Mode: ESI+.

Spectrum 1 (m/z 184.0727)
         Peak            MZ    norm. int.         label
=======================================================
            1      184.0726            32   precursor
            2      166.0609            12
            3      137.0756            14
            4      136.0741            90
            5      126.9674            13
            6      125.0001           100 C2H6O4P+ loss of C3H9N
            7      123.0471            24
            8      119.0492            58
            9      118.0623            12
           10      107.0494            16
           11       98.9845            90 H4O4P+ loss of C5H11N
           12       95.0508            29
           13       92.0582            24
           14       91.0552            36
Annotation: Composition C5H15NO4P+; not identified further. Observed at 0.3 min.

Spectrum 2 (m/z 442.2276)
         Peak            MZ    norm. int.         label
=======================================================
            1      284.1580            27 C13H22N3O4+
            2      256.1273            26 C11H18N3O4+
            3      217.1160            28
            4      199.1057            16
            5      187.1070            49  C8H15N2O3+
            6      171.1106            18
            7      170.0977            26
            8      169.0965            98  C8H13N2O2+
            9      159.0728            16
           10      141.1015           100   C7H13N2O+
           11      136.0738            14    C6H8N4+•
           12      131.0817            24  C5H11N2O2+
           13      116.0702            51   C5H10NO2+
           14      110.0704            36     C5H8N3+
Annotation: Likely formula C19H31N5O7 ([M+H]+, ion C19H32N5O7+). Observed at 0.6 min.
Chance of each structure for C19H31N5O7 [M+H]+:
11% CC(N)C(=O)NC(CO)C(=O)N1CCCC1C(=O)NC(C)C(=O)N1CCCC1C(=O)O (in silico)
6% CC(NC(=O)C1CCCN1C(=O)C(C)NC(=O)C(N)CO)C(=O)N1CCCC1C(=O)O (in silico)
83% other

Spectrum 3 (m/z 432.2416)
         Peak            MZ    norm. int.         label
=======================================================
            1      414.2310            25 C18H32N5O6+ loss of H2O
            2      242.1511            30
            3      225.1207            26
            4      224.1377            35 C11H18N3O2+
            5      214.1536            94 C10H20N3O2+
            6      197.1278            92 C10H17N2O2+
            7      196.1440           100  C10H18N3O+
            8      173.0921            28  C7H13N2O3+
            9      169.1318            30
           10      157.1305            27
           11      156.0778            25
           12      130.0511            27    C8H6N2+•
           13      129.1015            35
           14      120.0650            31
Annotation: Likely formula C18H33N5O7 ([M+H]+, ion C18H34N5O7+). Observed at 0.7 min.
Chance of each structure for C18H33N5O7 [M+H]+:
12% CC(C)CC(NC(=O)C(N)CCC(N)=O)C(=O)NC(C)C(=O)NC(C(=O)O)C(C)O (in silico)
6% CCC(C)C(NC(=O)C(N)CCC(N)=O)C(=O)NC(C)C(=O)NC(C(=O)O)C(C)O (in silico)
82% other

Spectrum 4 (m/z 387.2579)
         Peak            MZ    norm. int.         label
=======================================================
            1      270.1788             6 C13H24N3O3+
            2      217.1531            32 C10H21N2O3+
            3      199.1434             7 C10H19N2O2+
            4      199.0726             5
            5      175.1162             6
            6      172.1155             7
            7      171.1464            15
            8      171.1113            57  C8H15N2O2+
            9      144.1211             7
           10      143.1173           100   C7H15N2O+
           11      130.0868             5   C6H12NO2+
           12      129.1021             5
           13      115.0893             5
           14      110.0717             9     C5H8N3+
Annotation: Likely formula C18H34N4O5 ([M+H]+, ion C18H35N4O5+). Observed at 2.8 min.
Chance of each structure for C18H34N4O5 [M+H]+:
16% CC(N)C(=O)NC(C(=O)NC(C(=O)NC(C(=O)O)C(C)C)C(C)C)C(C)C (in silico)
84% other

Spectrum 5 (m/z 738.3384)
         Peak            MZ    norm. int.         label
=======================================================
            1      738.3364           100   precursor
            2      702.3104            20 C40H42N6O6+•
            3      591.2662            20
            4      534.2355            34
            5      516.1913            23
            6      432.2037            22
            7      363.1688            30
            8      345.1580            32
            9      330.1815            20
           10      285.1252            23
           11      262.1106            30
           12      240.1031            28
           13      216.0971            22
           14      205.1130            27  C12H14FN2+
Annotation: C40H45FN7O6+ fits the precursor and fragments; [M+H]+ of C40H44FN7O6. Structure not assigned. Observed at 2.8 min.

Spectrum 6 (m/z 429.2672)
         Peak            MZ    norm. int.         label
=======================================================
            1      387.1832             6
            2      249.1215             8
            3      230.1574            14
            4      229.1535           100 C11H21N2O3+
            5      217.1306             9
            6      201.1237            11  C9H17N2O3+
            7      187.1446             7  C9H19N2O2+
            8      187.1048             9
            9      173.1273            54  C8H17N2O2+
           10      171.1124             7  C8H15N2O2+
           11      147.1129            12  C6H15N2O2+
           12      129.1020            13
           13      128.1055             7
           14      110.0712             9     C5H8N3+
Annotation: Likely formula C20H36N4O6 ([M+H]+, ion C20H37N4O6+). Observed at 3.2 min.
Chance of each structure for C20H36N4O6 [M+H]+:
7% CCC(C)C(NC(=O)C1CCCN1C(=O)C(NC(=O)C(N)C(C)O)C(C)C)C(=O)O (in silico)
6% CC(C)CC(NC(=O)C1CCCN1C(=O)C(NC(=O)C(N)C(C)O)C(C)C)C(=O)O (in silico)
87% other

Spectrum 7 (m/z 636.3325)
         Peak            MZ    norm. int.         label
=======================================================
            1      636.3329            74   precursor
            2      471.2529            59 C20H35N6O7+
            3      453.2410            36
            4      443.2590            67 C19H35N6O6+
            5      372.1853            44 C15H26N5O6+
            6      358.1711           100 C14H24N5O6+
            7      344.1909            45
            8      340.1624            35
            9      330.1758            89
           10      273.1541            40 C11H21N4O4+
           11      259.1022            69
           12      202.0803            65
           13      171.1120            34  C8H15N2O2+
           14      129.1038            43
Annotation: Likely formula C29H45N7O9 ([M+H]+, ion C29H46N7O9+). Observed at 3.9 min.

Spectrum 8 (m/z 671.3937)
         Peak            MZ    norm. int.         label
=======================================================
            1      671.3953            18   precursor
            2      459.2438            28 C20H35N4O8+
            3      359.1992            28
            4      358.1972           100
            5      340.1873            15
            6      314.2063            18 C15H28N3O4+
            7      261.1436            17
            8      243.1322            19 C11H19N2O4+
            9      227.1021            66
           10      215.1371            30 C10H19N2O3+
           11      213.1579            31
           12      199.1071            38  C9H15N2O3+
           13      197.1259            18  C8H15N5O+•
           14      185.1654            30
Annotation: Likely formula C31H54N6O10 ([M+H]+, ion C31H55N6O10+). Observed at 4.3 min.

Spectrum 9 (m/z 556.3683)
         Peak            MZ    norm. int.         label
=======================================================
            1      355.2011             7
            2      342.2372             6 C17H32N3O4+
            3      230.1561            18
            4      229.1534           100 C11H21N2O3+
            5      229.1178            13 C10H17N2O4+
            6      216.1399            10
            7      215.1381            32 C10H19N2O3+
            8      203.0612             6
            9      201.1222            20  C9H17N2O3+
           10      187.1432            73  C9H19N2O2+
           11      173.1276             8  C8H17N2O2+
           12      129.1019            13
           13      120.0797            12
           14      110.0732             6
Annotation: Likely formula C27H49N5O7 ([M+H]+, ion C27H50N5O7+). Observed at 4.7 min.

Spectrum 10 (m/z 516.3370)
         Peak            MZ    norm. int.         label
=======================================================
            1      385.2424            14 C18H33N4O5+
            2      367.2262            12 C22H29N3O2+•
            3      346.2308            17 C16H32N3O5+
            4      328.2216            17 C16H30N3O4+
            5      284.1950            27 C14H26N3O3+
            6      271.0570            25
            7      233.1492            59 C10H21N2O4+
            8      215.1374            66 C10H19N2O3+
            9      197.1281            14 C10H17N2O2+
           10      187.1439            43  C9H19N2O2+
           11      171.1125            65  C8H15N2O2+
           12      169.1291            13
           13      144.1203            13
           14      143.1172           100   C7H15N2O+
Annotation: Likely formula C24H45N5O7 ([M+H]+, ion C24H46N5O7+). Observed at 4.8 min.

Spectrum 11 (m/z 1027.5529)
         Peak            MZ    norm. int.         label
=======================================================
            1      514.2817            31
            2      498.2813            16
            3      497.2732            25
            4      496.2711           100
            5      481.2791            11
            6      480.2774            55
            7      479.2632            11
            8      478.2590            38
            9      462.2634            19
           10      460.2480            22
           11      355.2602             6   C24H35O2+
           12      353.2450             7
           13      335.2331            16
           14      126.0215            10   C2H8NO3S+
Annotation: Composition C52H87N2O14S2+; not identified further. Another ion of the same compound would help confirm this. Observed at 5.3 min.

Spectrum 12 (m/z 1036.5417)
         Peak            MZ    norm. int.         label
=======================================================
            1      555.2533            48
            2      542.2333            38
            3      520.2723            52
            4      498.2832            35
            5      481.2906            37
            6      480.2733            78
            7      468.2564            36
            8      464.2671            63 C22H42NO7S+
            9      463.2679           100
           10      462.2615            98
           11      359.2421            35
           12      211.1404            38
           13      136.0752            65    C8H10NO+
           14      129.1010            78
Annotation: Composition C52H87NNaO14S2+; not identified further. Another ion of the same compound would help confirm this. Observed at 6.1 min.

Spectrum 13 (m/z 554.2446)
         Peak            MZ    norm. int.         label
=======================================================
            1      554.2426           100   precursor
            2      537.2400             7
            3      536.2316            12
            4      519.2207             5
            5      518.2201             5
            6      511.3043             4
            7      501.2142             4
            8      451.1506             3 C21H22N7O3P+•
            9      407.1655             3
           10      369.0898             3
           11      357.2750             3
           12      215.1359             3
           13      201.1206             5
           14       97.0530             3
Annotation: The ion is best explained as C27H34FN7O3P+. Observed at 6.2 min.

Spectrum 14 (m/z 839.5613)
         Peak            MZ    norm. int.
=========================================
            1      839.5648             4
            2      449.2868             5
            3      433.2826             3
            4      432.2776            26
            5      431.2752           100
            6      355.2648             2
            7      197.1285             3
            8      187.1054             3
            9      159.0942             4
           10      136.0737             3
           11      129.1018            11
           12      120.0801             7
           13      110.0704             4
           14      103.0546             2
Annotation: Formula C24H40O5, ion [2M+Na]+. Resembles 3a,4b,7a-trihydroxy-5b-cholanoic acid (CC(CCC(=O)O)C1CCC2C3C(O)CC4C(O)C(O)CCC4(C)C3CCC12C) but not peak for peak; possibly an isomer. Ambiguous: 1,3,12-Trihydroxycholan-24-oic acid (CC(CCC(=O)O)C1CCC2C3CCC4CC(O)CC(O)C4(C)C3CC(O)C12C) fits too. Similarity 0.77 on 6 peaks. Observed at 6.9 min.

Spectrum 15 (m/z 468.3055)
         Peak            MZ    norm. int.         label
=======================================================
            1      468.3032            21   precursor
            2      451.2987             9
            3      450.2950            17 C22H45NO6P+ loss of H2O
            4      371.9859             5
            5      349.2771             7
            6      342.0850             5
            7      285.2390            15
            8      258.1130            10
            9      212.2586             5
           10      185.0759            14
           11      184.0726           100  C5H15NO4P+
           12      124.9997            22    C2H6O4P+
           13      105.1132             7
           14      104.1083            15
Annotation: Composition C22H47NO7P+; not identified further. Observed at 7.9 min.

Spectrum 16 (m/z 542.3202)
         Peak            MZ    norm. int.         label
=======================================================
            1      542.3173            16   precursor
            2      484.2508            23
            3      483.2455            54 C23H41NaO7P+ loss of C3H9N
            4      360.2529             5
            5      359.2554            11
            6      339.2840             7
            7      338.2778            16
            8      337.2729            62   C21H37O3+
            9      184.0724            93
           10      147.1145             7
           11      146.9810           100  C2H5NaO4P+
           12      124.9969             5
           13      123.1161             6      C9H15+
           14       95.0843             6      C7H11+
Annotation: Composition C26H50NNaO7P+; not identified further. Observed at 8.4 min.

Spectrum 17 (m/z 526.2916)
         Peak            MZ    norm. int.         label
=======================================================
            1      473.1952             6
            2      387.2809             7
            3      386.2757            31
            4      385.2719           100   C25H37O3+
            5      362.2651             7
            6      184.0728            15  C5H15NO4P+
            7      168.0854             6
            8      161.1247             6
            9      145.1025             8
           10      133.1019            13
           11      129.0682             7
           12      119.0828            10
           13      109.1006             7      C8H13+
           14      105.0696             9       C8H9+
Annotation: Composition C27H45NO7P+; not identified further. Class: Glycerophospholipids. Observed at 8.4 min.

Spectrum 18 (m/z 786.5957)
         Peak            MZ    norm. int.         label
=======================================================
            1      786.5939            14   precursor
            2      715.9212             4
            3      705.3474             4
            4      685.2908             4
            5      437.1943             4
            6      399.2574             5
            7      325.1902             5  C18H30O3P+
            8      317.1768             5
            9      281.1514             4
           10      185.0748            13
           11      184.0728           100  C5H15NO4P+
           12      146.9831             5    C4H4O4P+
           13      129.1013             5
           14      120.0794             5
Annotation: Composition C44H85NO8P+; not identified further. Observed at 9.7 min.

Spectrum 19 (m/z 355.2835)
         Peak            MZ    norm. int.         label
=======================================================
            1      337.2730            34 C21H37O3+ loss of H2O
            2      263.2351           100 C18H31O+ loss of C3H8O3
            3      245.2253            69     C18H29+
            4      163.1475            44     C12H19+
            5      161.1313            54     C12H17+
            6      149.1316            34     C11H17+
            7      147.1161            40     C11H15+
            8      135.1161            36     C10H15+
            9      133.1003            71     C10H13+
           10      123.1166            43      C9H15+
           11      119.0847            39      C9H11+
           12      109.1006            82      C8H13+
           13      107.0853            54      C8H11+
           14       95.0856            79      C7H11+
Annotation: Likely formula C21H38O4 ([M+H]+, ion C21H39O4+). Class: Fatty Acyls. Observed at 10.1 min.

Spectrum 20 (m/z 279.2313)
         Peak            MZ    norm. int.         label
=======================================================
            1      279.2288            15   precursor
            2      149.1282            26
            3      137.1325            15     C10H17+
            4      133.1010            22     C10H13+
            5      131.0864            19
            6      123.1169            31      C9H15+
            7      121.0994            15
            8      119.0840            16      C9H11+
            9      117.0688            15       C9H9+
           10      109.1010            61      C8H13+
           11      107.0863            21
           12      105.0689            14       C8H9+
           13       95.0848           100      C7H11+
           14       93.0708            27
Annotation: Composition C18H31O2+; not identified further. Observed at 10.4 min.

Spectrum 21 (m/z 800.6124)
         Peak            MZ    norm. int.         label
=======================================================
            1      800.6114            11   precursor
            2      771.8255             5
            3      742.5574             4
            4      520.5147             5
            5      363.3053             5     C27H39+
            6      360.2130             4 C14H35NO7P+
            7      343.1907             6   C21H27O4+
            8      265.9878             6
            9      185.0791            15
           10      184.0731           100  C5H15NO4P+
           11      183.9865             4
           12      148.9780             4
           13      125.0009             5
           14      123.1217             6
Annotation: Best ion formula, uncertain: C45H87NO8P+. Observed at 12.6 min.

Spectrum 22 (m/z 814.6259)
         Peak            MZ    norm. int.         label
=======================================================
            1      812.6030             5
            2      811.5911             5
            3      528.3048             5
            4      524.2678             5
            5      523.0543             5
            6      502.3364             6
            7      341.3110             4
            8      212.0821             5
            9      191.1767             4
           10      185.0741            18
           11      184.0730           100  C5H15NO4P+
           12      104.9950             4
           13       82.9850             5
           14       73.8868             4
Annotation: Fragments are those of a phosphatidylcholine. Mass fits PC 38:2, C46H88NO8P, as [M+H]+. Observed at 13.6 min.

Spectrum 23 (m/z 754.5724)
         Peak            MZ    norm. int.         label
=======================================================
            1      745.7692             8
            2      736.9798             8
            3      664.9378            11
            4      615.5641             9
            5      614.5637             9 C37H77NO3P+
            6      613.5414            13
            7      612.9173             8
            8      481.7638             8
            9      361.2716            15   C23H37O3+
           10      328.7926             8
           11      184.1043            11
           12      184.0721           100  C5H15NO4P+
           13      145.0999             8     C11H13+
           14      127.1512             8
Annotation: Best ion formula, uncertain: C43H81NO7P+. Observed at 14.0 min.

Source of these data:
Source: Mus musculus
Mass spectrometer: maXis
Preparation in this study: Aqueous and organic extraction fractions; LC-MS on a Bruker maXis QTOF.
Extract: aqueous
Dataset: Mouse dataset
Repository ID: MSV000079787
